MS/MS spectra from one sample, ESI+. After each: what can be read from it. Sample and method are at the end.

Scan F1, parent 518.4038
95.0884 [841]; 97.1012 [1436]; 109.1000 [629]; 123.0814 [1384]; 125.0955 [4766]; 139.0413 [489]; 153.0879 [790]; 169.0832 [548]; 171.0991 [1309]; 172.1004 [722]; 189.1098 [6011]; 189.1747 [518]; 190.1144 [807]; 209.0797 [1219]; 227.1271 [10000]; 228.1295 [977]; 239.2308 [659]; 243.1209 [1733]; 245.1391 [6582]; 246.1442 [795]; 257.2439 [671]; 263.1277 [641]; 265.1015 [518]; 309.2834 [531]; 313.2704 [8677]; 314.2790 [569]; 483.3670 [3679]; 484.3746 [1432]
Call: Composition C28H56NO7+; not identified further. Likely class: Glycerolipids. Eluted at 545 s.
Fragment ions: 483.3670 C28H51O6+; 263.1277 C15H19O4+; 245.1391 C15H19NO2+•; 243.1209 C12H19O5+; 227.1271 C12H19O4+; 209.0797 C11H13O4+; 125.0955 C8H13O+; 109.1000 C8H13+; 97.1012 C7H13+

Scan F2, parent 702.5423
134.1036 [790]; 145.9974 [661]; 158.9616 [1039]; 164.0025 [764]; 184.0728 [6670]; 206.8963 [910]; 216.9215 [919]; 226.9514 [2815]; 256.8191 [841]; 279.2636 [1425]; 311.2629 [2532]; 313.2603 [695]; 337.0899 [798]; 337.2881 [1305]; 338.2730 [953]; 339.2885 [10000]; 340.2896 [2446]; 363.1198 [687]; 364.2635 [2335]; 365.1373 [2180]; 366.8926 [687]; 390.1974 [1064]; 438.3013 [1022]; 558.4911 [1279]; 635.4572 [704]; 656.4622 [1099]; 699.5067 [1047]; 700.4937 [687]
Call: Best ion formula, uncertain: C39H77NO7P+. Likely class: Glycerophospholipids. Eluted at 792 s.
Fragment ions: 364.2635 C25H34NO+; 339.2885 C21H39O3+; 337.2881 C25H37+; 184.0728 C5H15NO4P+

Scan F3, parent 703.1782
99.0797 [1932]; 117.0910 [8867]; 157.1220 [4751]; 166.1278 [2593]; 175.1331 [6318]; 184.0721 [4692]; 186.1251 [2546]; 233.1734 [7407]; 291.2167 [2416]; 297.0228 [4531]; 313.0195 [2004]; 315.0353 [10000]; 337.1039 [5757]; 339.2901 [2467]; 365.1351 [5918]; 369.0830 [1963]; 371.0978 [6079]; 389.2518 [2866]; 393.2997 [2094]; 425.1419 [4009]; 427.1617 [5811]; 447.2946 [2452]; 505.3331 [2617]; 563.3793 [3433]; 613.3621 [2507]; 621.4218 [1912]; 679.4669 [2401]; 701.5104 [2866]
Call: Precursor ion composition C29H33F2N2O16+; no structure assigned. Eluted at 581 s.
Fragment ions: 233.1734 C12H25O4+; 184.0721 C9H12O4+•; 175.1331 C9H19O3+; 157.1220 C9H17O2+; 117.0910 C6H13O2+; 99.0797 C6H11O+

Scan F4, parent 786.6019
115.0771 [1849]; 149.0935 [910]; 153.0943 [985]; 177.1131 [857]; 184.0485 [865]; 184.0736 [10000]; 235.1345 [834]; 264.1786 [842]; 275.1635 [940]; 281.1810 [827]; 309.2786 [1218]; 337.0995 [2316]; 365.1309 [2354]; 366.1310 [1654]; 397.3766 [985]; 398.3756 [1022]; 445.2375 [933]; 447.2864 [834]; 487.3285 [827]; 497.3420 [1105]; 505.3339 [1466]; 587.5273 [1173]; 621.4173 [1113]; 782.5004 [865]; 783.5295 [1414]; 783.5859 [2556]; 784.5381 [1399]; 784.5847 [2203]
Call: Lipid: PC 36:2 (C44H84NO8P, [M+H]+). Only the total of carbons and double bonds is known. Eluted at 595 s.
Fragment ions: 447.2864 C23H44O6P+; 398.3756 C28H48N+; 309.2786 C20H37O2+; 275.1635 C17H23O3+; 264.1786 C12H26NO5+; 184.0736 C5H15NO4P+

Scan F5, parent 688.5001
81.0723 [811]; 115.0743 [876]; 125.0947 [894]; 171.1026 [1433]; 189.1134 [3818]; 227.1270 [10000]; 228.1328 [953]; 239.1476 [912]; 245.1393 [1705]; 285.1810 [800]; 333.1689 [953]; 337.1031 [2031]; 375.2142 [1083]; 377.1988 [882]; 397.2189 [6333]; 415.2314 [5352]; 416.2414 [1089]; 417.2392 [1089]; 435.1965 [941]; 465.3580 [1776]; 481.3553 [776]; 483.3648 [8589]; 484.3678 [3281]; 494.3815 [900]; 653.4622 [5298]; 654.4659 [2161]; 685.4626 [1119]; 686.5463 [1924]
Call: Composition C37H70NO10+; not identified further. Likely class: Glycerolipids. Eluted at 573 s.
Fragment ions: 653.4622 C37H65O9+; 494.3815 C29H52NO5+; 483.3648 C28H51O6+; 465.3580 C28H49O5+; 416.2414 C21H36O8+•; 415.2314 C21H35O8+; 375.2142 C22H31O5+; 333.1689 C19H25O5+; 245.1393 C15H19NO2+•; 239.1476 C10H23O6+; 227.1270 C12H19O4+; 189.1134 C12H15NO+•; 115.0743 C6H11O2+

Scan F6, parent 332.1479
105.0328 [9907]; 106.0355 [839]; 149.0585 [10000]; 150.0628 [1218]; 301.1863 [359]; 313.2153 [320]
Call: [M+NH4]+ of C18H18O5: Diethylene glycol dibenzoate, O=C(OCCOCCOC(=O)c1ccccc1)c1ccccc1. Likely class: Benzene and substituted derivatives. Eluted at 545 s.
Fragment ions: 149.0585 C9H9O2+; 105.0328 C7H5O+ benzoyl
Possible structures for C18H18O5 [M+NH4]+ (probability): 0.94 Diethylene glycol dibenzoate, O=C(OCCOCCOC(=O)c1ccccc1)c1ccccc1; 0.06 none of these

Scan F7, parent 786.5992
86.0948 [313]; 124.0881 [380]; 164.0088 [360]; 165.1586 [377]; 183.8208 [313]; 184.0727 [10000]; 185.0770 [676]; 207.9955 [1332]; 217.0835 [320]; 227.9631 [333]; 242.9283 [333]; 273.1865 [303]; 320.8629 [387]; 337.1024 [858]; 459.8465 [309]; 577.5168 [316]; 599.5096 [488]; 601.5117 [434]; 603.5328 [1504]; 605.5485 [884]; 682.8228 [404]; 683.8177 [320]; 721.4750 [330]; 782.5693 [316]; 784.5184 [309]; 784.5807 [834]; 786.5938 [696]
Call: phosphatidylcholine; PC 36:2; C44H84NO8P; [M+H]+. Eluted at 794 s.
Fragment ions: 786.5938 C44H85NO8P+ precursor; 605.5485 C39H73O4+; 603.5328 C39H71O4+; 337.1024 C13H22O8P+; 184.0727 C5H15NO4P+

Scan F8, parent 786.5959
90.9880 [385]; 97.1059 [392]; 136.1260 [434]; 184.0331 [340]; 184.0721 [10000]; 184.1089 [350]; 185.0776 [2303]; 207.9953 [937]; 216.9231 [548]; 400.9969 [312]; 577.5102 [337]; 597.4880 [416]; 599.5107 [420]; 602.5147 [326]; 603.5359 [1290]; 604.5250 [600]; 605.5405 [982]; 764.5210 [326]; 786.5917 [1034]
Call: Level 3: PC 36:2 | C44H84NO8P | [M+H]+. Eluted at 793 s.
Fragment ions: 786.5917 C44H85NO8P+ precursor; 184.0721 C5H15NO4P+

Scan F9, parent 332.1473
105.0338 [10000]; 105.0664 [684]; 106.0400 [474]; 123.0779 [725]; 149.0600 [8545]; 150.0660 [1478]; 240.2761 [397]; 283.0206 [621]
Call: [M+NH4]+ of C18H18O5: Diethylene glycol dibenzoate, O=C(OCCOCCOC(=O)c1ccccc1)c1ccccc1. Likely class: Benzene and substituted derivatives. Eluted at 741 s.
Fragment ions: 149.0600 C9H9O2+; 105.0338 C7H5O+ benzoyl
Possible structures for C18H18O5 [M+NH4]+ (probability): 0.94 Diethylene glycol dibenzoate, O=C(OCCOCCOC(=O)c1ccccc1)c1ccccc1; 0.06 none of these

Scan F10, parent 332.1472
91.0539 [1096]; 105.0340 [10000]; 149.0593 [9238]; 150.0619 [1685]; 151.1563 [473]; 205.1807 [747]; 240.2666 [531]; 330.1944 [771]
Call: [M+NH4]+ of C18H18O5: Diethylene glycol dibenzoate, O=C(OCCOCCOC(=O)c1ccccc1)c1ccccc1. Likely class: Benzene and substituted derivatives. Eluted at 724 s.
Fragment ions: 149.0593 C9H9O2+; 105.0340 C7H5O+ benzoyl; 91.0539 C7H7+
Possible structures for C18H18O5 [M+NH4]+ (probability): 0.94 Diethylene glycol dibenzoate, O=C(OCCOCCOC(=O)c1ccccc1)c1ccccc1; 0.06 none of these

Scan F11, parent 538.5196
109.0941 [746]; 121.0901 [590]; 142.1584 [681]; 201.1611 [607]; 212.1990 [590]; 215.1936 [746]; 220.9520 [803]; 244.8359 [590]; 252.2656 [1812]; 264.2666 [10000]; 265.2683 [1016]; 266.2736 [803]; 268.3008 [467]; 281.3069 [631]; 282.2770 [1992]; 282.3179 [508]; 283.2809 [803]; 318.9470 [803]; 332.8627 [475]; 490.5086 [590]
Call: ceramide; Cer 18:1;O2/16:0; C34H67NO3; [M+H]+. Eluted at 751 s.
Fragment ions: 282.2770 C18H36NO+; 264.2666 C18H34N+; 142.1584 C9H20N+

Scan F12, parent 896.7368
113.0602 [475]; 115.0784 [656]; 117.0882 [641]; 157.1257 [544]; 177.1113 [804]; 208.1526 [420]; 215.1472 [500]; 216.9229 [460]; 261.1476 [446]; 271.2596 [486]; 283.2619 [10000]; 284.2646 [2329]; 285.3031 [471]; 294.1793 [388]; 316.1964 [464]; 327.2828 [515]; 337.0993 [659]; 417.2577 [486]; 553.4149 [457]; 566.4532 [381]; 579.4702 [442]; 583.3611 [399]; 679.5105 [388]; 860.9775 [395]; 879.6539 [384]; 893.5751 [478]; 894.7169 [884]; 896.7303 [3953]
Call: Not annotated. Eluted at 624 s.

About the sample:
Species: Homo sapiens
Acquired on: maXis
Study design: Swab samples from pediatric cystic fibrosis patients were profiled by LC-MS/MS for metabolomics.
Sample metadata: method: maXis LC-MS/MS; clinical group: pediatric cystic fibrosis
Project: Pediatric CF samples
